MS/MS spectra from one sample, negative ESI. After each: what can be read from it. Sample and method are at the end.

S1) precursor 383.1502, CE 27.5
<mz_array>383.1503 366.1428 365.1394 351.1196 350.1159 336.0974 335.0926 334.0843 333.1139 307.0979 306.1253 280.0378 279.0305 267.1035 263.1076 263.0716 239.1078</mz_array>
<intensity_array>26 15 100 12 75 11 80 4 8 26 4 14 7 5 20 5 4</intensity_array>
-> The ion is C22H23O6-. Confidence 1.00.
Peak assignments: 383.1503 C22H23O6- (precursor); 365.1394 C22H21O5- loss of H2O; 350.1159 C21H18O5-•; 335.0926 C20H15O5- loss of C2H8O; 333.1139 C21H17O4- loss of CH6O2; 307.0979 C19H15O4- loss of C3H8O2; 267.1035 C17H15O3-; 263.1076 C18H15O2-; 263.0716 C17H11O3-; 239.1078 C16H15O2-

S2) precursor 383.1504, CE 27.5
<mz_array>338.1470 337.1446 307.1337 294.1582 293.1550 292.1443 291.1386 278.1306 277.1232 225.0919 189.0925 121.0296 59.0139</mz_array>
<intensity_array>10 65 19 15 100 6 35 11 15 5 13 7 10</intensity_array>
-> The ion is C22H23O6-. Confidence 0.99.
Peak assignments: 337.1446 C21H21O4- loss of CH2O2; 307.1337 C20H19O3- loss of C2H4O3; 293.1550 C20H21O2- loss of C2H2O4; 291.1386 C20H19O2- loss of C2H4O4; 277.1232 C19H17O2-; 225.0919 C15H13O2-; 189.0925 C12H13O2-; 121.0296 C7H5O2-; 59.0139 C2H3O2-

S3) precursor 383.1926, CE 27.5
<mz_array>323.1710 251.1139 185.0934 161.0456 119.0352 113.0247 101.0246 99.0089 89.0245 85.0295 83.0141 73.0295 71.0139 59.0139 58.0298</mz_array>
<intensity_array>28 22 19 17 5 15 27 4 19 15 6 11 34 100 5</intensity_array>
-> The ion is C16H31O10-. Likely class: Fatty Acyls. Confidence 1.00.
Peak assignments: 323.1710 C14H27O8- loss of C2H4O2; 251.1139 C10H19O7-; 161.0456 C6H9O5-; 119.0352 C4H7O4-; 113.0247 C5H5O3-; 101.0246 C4H5O3-; 99.0089 C4H3O3-; 89.0245 C3H5O3-; 85.0295 C4H5O2-; 83.0141 C4H3O2-; 73.0295 C3H5O2-; 71.0139 C3H3O2-; 59.0139 C2H3O2-

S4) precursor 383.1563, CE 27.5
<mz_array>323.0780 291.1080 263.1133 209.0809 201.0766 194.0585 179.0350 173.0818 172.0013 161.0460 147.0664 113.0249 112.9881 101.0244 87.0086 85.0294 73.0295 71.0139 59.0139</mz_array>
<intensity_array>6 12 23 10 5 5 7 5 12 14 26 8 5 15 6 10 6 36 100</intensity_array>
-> The ion is C15H27O11-. Confidence 0.98.
Peak assignments: 291.1080 C12H19O8- loss of C3H8O3; 263.1133 C11H19O7-; 201.0766 C9H13O5-; 179.0350 C9H7O4-; 173.0818 C8H13O4-; 172.0013 C6H4O6-•; 161.0460 C6H9O5-; 147.0664 C6H11O4-; 113.0249 C5H5O3-; 112.9881 C4HO4-; 101.0244 C4H5O3-; 87.0086 C3H3O3-; 85.0294 C4H5O2-; 73.0295 C3H5O2-; 71.0139 C3H3O2-; 59.0139 C2H3O2-

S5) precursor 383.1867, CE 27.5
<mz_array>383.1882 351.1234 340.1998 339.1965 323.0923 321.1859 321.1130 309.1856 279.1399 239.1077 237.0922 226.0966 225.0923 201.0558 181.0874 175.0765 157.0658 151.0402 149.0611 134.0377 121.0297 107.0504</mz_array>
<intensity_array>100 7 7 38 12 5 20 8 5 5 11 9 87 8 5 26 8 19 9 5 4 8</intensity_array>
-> C23H27O5-; most likely C23H28O5 as [M-H]-. No structure assigned. Confidence 0.75.
Candidates for C23H28O5 [M-H]-, with the chance of each: CC(C)=Cc1cc(CCCC(C)=CCc2c(O)cc(C)c(C(=O)O)c2O)co1, p=0.08; CC1=CC(=O)C2(C(C)C)C(=O)C3=C(C(O)C4OC(=O)C35CCCC(C)(C)C45)C12, p=0.04; none of these, p=0.88
Peak assignments: 383.1882 C23H27O5- (precursor); 339.1965 C22H27O3- loss of CO2; 321.1859 C22H25O2- loss of CH2O3; 321.1130 C20H17O4- loss of C3H10O; 309.1856 C21H25O2- loss of C2H2O3; 279.1399 C19H19O2-; 239.1077 C16H15O2-; 237.0922 C16H13O2-; 225.0923 C15H13O2-; 201.0558 C12H9O3-; 181.0874 C10H13O3-; 175.0765 C11H11O2-; 157.0658 C11H9O-; 151.0402 C8H7O3-; 149.0611 C9H9O2-; 121.0297 C7H5O2-; 107.0504 C7H7O-

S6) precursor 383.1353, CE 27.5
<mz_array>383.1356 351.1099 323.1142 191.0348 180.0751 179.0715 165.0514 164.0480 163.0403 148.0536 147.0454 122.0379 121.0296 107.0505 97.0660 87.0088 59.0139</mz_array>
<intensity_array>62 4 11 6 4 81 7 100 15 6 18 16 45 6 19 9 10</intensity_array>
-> Ion formula probably C18H23O9-. Confidence 0.88.
Peak assignments: 383.1356 C18H23O9- (precursor); 351.1099 C17H19O8- loss of CH4O; 323.1142 C16H19O7- loss of C2H4O2; 191.0348 C10H7O4-; 179.0715 C10H11O3-; 164.0480 C9H8O3-•; 163.0403 C9H7O3-; 147.0454 C9H7O2-; 122.0379 C7H6O2-•; 121.0296 C7H5O2-; 107.0505 C7H7O-; 97.0660 C6H9O-; 87.0088 C3H3O3-; 59.0139 C2H3O2-

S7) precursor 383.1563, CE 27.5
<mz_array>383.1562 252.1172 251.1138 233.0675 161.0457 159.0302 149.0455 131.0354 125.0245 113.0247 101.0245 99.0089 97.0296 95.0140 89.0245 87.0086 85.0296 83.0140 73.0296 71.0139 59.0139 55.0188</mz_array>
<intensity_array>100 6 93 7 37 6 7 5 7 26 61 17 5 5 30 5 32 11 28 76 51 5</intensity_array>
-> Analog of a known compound (CCCOC1OC(CO)C(O)C(O)C1OC1OCC(O)C(O)C1O); mass difference +30.0106, +CH2O. Likely C15H28O11, observed as [M-H]-. Treat the relationship as a lead only.
Peak assignments: 383.1562 C15H27O11- (precursor); 251.1138 C10H19O7-; 161.0457 C6H9O5-; 159.0302 C6H7O5-; 131.0354 C5H7O4-; 113.0247 C5H5O3-; 101.0245 C4H5O3-; 99.0089 C4H3O3-; 89.0245 C3H5O3-; 85.0296 C4H5O2-; 83.0140 C4H3O2-; 73.0296 C3H5O2-; 71.0139 C3H3O2-; 59.0139 C2H3O2-

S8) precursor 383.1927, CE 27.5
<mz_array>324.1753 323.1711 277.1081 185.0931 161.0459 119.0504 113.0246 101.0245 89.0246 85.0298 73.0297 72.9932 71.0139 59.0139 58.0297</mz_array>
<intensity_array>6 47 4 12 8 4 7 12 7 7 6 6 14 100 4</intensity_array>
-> The ion is C16H31O10-. Confidence 1.00.
Peak assignments: 323.1711 C14H27O8- loss of C2H4O2; 161.0459 C6H9O5-; 119.0504 C8H7O-; 113.0246 C5H5O3-; 101.0245 C4H5O3-; 89.0246 C3H5O3-; 85.0298 C4H5O2-; 73.0297 C3H5O2-; 72.9932 C2HO3-; 71.0139 C3H3O2-; 59.0139 C2H3O2-

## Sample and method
Source given for the study: Amorpha fruticosa
Acquired on: Q Exactive
Title: Reference metabolome of Amorpha fruticosa, several tissues, redundant spectra removed
